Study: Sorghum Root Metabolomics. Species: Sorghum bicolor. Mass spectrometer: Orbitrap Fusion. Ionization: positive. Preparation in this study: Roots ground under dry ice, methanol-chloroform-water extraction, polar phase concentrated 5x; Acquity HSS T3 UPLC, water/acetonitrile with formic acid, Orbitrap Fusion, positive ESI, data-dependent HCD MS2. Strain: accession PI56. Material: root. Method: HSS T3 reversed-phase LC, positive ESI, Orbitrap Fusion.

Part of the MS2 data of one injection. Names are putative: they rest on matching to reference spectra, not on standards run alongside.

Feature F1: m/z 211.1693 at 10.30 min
strong (>30%): 81.0693 [C6H9+] 95.0850 [C7H11+] 107.0849 [C8H11+] 109.1005 [C8H13+] 135.1160 [C10H15+ (C3H8O2 lost)]
medium (5-30%): 83.0488 [C5H7O+] 93.0697 [C7H9+] 105.0692 [C8H9+] 119.0849 121.1007 [C9H13+ (C4H10O2 lost)] 123.0798 [C8H11O+ (C5H12O lost)] 133.1004 [C10H13+ (C3H10O2 lost)] 137.0958 [C9H13O+ (C4H10O lost)] 151.1114 [C10H15O+ (C3H8O lost)]
What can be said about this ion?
The ion is C13H23O2+.

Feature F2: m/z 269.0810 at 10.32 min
strong (>30%): 269.0803 [precursor]
medium (5-30%): 226.0617 [C14H10O3+•] 254.0567 [C15H10O4+•]
weak (<5%): 203.8470 223.0862 236.9893 238.9893 255.0031
Identity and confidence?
Ion C16H13O4+, likely [M+H]+ of C16H12O4; structure open.
Ranked candidates for C16H12O4 [M+H]+: Tectochrysin, COc1cc(O)c2c(=O)cc(-c3ccccc3)oc2c1 (0.09); Trigraecum, COc1cc2c(=O)cc(-c3ccccc3)oc2cc1O (0.03); 4'-Hydroxy-3'-Methoxyflavone, COc1cc(-c2cc(=O)c3ccccc3o2)ccc1O (0.03); something else (0.85)

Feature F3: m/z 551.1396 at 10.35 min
strong (>30%): 153.0175 [C7H5O4+] 171.0280 [C7H7O5+] 303.0854 [C16H15O6+]
medium (5-30%): 151.0749 [C9H11O2+] 177.0538 [C10H9O3+] 179.0329 [C9H7O4+] 195.0286 [C9H7O5+] 303.1240
weak (<5%): 127.0386 137.0585 162.1286 273.2798
Best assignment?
Ion C25H27O14+, likely [M+H]+ of C25H26O14; structure open. Likely class: Flavonoids.
Ranked candidates for C25H26O14 [M+H]+: COc1ccc(C2CC(=O)c3c(O)cc(OC4OC(COC(=O)CC(=O)O)C(O)C(O)C4O)cc3O2)cc1O (in silico) (0.19); something else (0.81)

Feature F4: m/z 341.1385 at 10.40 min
strong (>30%): 137.0591 [C8H9O2+] 175.0747 [C11H11O2+] 219.0796 [C16H11O+] 251.1061 [C17H15O2+ (C3H6O3 lost)]
medium (5-30%): 161.0590 [C10H9O2+] 187.0748 [C12H11O2+] 191.0844 [C15H11+] 199.0750 [C13H11O2+] 231.0801 [C17H11O+] 247.0743 [C17H11O2+ (C3H10O3 lost)] 248.0824 [C17H12O2+•] 259.0747 [C18H11O2+ (C2H10O3 lost)] 279.1007 [C18H15O3+ (C2H6O2 lost)] 291.1010 [C19H15O3+ (CH6O2 lost)]
Which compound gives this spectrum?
The ion is C20H21O5+.

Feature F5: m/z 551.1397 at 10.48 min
strong (>30%): 153.0175 [C7H5O4+] 171.0279 [C7H7O5+] 303.0857 [C16H15O6+]
medium (5-30%): 177.0538 [C10H9O3+] 179.0331 [C9H7O4+]
weak (<5%): 137.0585 151.0745 [C9H11O2+] 195.0287 285.0763
What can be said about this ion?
Ion C25H27O14+, likely [M+H]+ of C25H26O14; structure open. Likely class: Flavonoids.
Ranked candidates for C25H26O14 [M+H]+: COc1ccc(C2CC(=O)c3c(O)cc(OC4OC(COC(=O)CC(=O)O)C(O)C(O)C4O)cc3O2)cc1O (in silico) (0.19); something else (0.81)

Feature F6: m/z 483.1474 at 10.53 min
strong (>30%): 275.1247 [C14H20NaO4+] 293.1351 [C14H22NaO5+] 335.1456 [C16H24NaO6+] 379.1350 [C17H24NaO8+]
medium (5-30%): 126.9997 [C3H4NaO4+] 231.1347 [C13H20NaO2+] 249.1457 [C13H22NaO3+] 291.1558 [C15H24NaO4+] 353.1562 [C16H26NaO7+] 397.1452 [C17H26NaO9+ (C3H2O3 lost)] 421.1617 439.1540 465.1856 483.1455 [precursor]
What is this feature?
Ion C20H28NaO12+, likely [M+Na]+ of C20H28O12; structure open.

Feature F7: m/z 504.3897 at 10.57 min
strong (>30%): 216.1588 [C11H22NO3+]
medium (5-30%): 82.9870 133.8856 158.1761 198.1483 [C11H20NO2+] 470.3383 486.3780 [C27H52NO6+ (H2O lost)] 504.3900 [precursor]
Which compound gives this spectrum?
Tentative composition C27H54NO7+.

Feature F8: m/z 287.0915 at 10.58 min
strong (>30%): 153.0180 [C7H5O4+] 161.0595 [C10H9O2+]
medium (5-30%): 133.0644 [C9H9O+] 171.0287 [C7H7O5+] 175.0755
weak (<5%): 135.0797 [C9H11O+] 137.0594 [C8H9O2+] 257.2627
Annotation?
C16H14O5, seen as [M+H]+. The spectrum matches isosakuranetin, c1(C2CC(=O)c3c(O)cc(O)cc3O2)ccc(OC)cc1 (MSI level 2).

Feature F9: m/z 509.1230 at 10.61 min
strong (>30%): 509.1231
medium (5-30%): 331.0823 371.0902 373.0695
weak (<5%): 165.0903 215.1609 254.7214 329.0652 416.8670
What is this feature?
Unassigned.

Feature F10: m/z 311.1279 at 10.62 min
strong (>30%): 137.0590 [C8H9O2+] 191.0849 [C15H11+] 219.0797 [C16H11O+ (C3H8O3 lost)] 247.0746 [C17H11O2+ (C2H8O2 lost)] 251.1060 [C17H15O2+ (C2H4O2 lost)]
medium (5-30%): 95.0849 [C7H11+] 109.1007 [C8H13+] 187.0749 [C12H11O2+] 218.0718 [C16H10O+•] 220.0879 [C16H12O+•] 236.0821 [C16H12O2+•] 264.0770 [C17H12O3+•] 279.1011 [C18H15O3+ (CH4O lost)] 281.0800 [C17H13O4+ (C2H6 lost)]
Best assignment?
The ion is C19H19O4+.

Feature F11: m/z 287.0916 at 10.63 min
strong (>30%): 153.0176 [C7H5O4+] 161.0591 [C10H9O2+] 209.0438 [C10H9O5+ (C6H6 lost)]
medium (5-30%): 105.0328 [C7H5O+] 133.0646 [C9H9O+] 149.0228 [C8H5O3+] 171.0280 [C7H7O5+] 175.0749 [C11H11O2+] 197.0602 287.0914 [precursor]
weak (<5%): 121.0274 [C7H5O2+] 171.1161 268.0451 284.1981
Annotation?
The ion is C16H15O5+.

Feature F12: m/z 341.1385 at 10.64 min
strong (>30%): 137.0590 [C8H9O2+] 175.0747 [C11H11O2+] 219.0797 [C16H11O+] 251.1062 [C17H15O2+ (C3H6O3 lost)]
medium (5-30%): 161.0591 [C10H9O2+] 187.0748 [C12H11O2+] 199.0745 [C13H11O2+] 231.0801 [C17H11O+] 247.0747 [C17H11O2+ (C3H10O3 lost)] 248.0821 [C17H12O2+•] 259.0756 263.1057 [C18H15O2+ (C2H6O3 lost)] 279.1014 281.0803 [C17H13O4+ (C3H8O lost)]
What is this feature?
The ion is C20H21O5+.

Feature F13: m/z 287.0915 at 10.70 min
strong (>30%): 153.0177 [C7H5O4+] 161.0591 [C10H9O2+]
medium (5-30%): 133.0642 [C9H9O+] 171.0282 [C7H7O5+]
weak (<5%): 135.0798 [C9H11O+] 137.0590 [C8H9O2+] 287.0912 [precursor]
Which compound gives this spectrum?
Putatively isosakuranetin (C16H14O5, [M+H]+): C1(=O)CC(c2ccc(OC)cc2)Oc2cc(O)cc(O)c21 A positional isomer or stereoisomer could give the same spectrum.

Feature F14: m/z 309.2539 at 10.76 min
strong (>30%): 123.1162 [C9H15+] 236.1638 [C14H22NO2+ (C4H11N lost)]
medium (5-30%): 170.1170 [C9H16NO2+] 208.1698 309.2531 [precursor]
weak (<5%): 87.8884
Identity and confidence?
Ion C18H33N2O2+, likely [M+H]+ of C18H32N2O2; structure open.

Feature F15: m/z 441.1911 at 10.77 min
strong (>30%): 267.0638 [C16H11O4+] 271.1319 [C17H19O3+] 391.1527 [C24H23O5+ (CH6O2 lost)] 409.1633 [C24H25O6+ (CH4O lost)]
weak (<5%): 137.0591 212.2366 255.0646 [C15H11O4+] 267.0362 271.1004 291.2799
What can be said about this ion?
Ion C25H29O7+, likely [M+H]+ of C25H28O7; structure open.

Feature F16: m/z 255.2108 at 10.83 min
strong (>30%): 105.0693 [C8H9+] 173.1320 [C13H17+ (C6H10 lost)] 185.1319 [C14H17+ (C5H10 lost)] 199.1480 [C15H19+ (C4H8 lost)] 255.2105 [precursor]
medium (5-30%): 119.0851 [C9H11+] 131.0851 [C10H11+] 133.1012 [C10H13+] 159.1168 [C12H15+ (C7H12 lost)] 221.9437
Best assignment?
The ion is C19H27+.
Ranked candidates: 18-Norabieta-8,11,13-trien-4-ol, CC(C)c1ccc2c(c1)CCC1C(C)(O)CCCC21C as [M+H-H2O]+ (0.38); C=C1CCCC2(C)c3ccc(C(C)C)cc3CCC12 as [M+H]+ (0.17); CC1=CCC2(C)c3ccc(C(C)C)cc3CCC2C1 as [M+H]+ (0.04); something else (0.41)

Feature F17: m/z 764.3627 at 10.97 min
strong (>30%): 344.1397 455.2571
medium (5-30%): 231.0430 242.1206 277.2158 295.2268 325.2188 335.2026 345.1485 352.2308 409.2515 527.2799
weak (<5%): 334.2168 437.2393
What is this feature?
No confident match or formula.

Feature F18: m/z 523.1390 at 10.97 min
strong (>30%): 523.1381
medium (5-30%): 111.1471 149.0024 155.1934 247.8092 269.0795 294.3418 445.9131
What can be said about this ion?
No confident match or formula.

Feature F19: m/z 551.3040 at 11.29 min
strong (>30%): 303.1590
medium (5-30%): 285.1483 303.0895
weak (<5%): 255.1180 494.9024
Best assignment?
Unassigned.

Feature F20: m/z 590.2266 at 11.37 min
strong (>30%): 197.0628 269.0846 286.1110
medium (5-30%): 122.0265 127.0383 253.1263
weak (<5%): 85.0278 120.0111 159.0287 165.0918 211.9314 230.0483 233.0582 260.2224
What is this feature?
Not annotated.
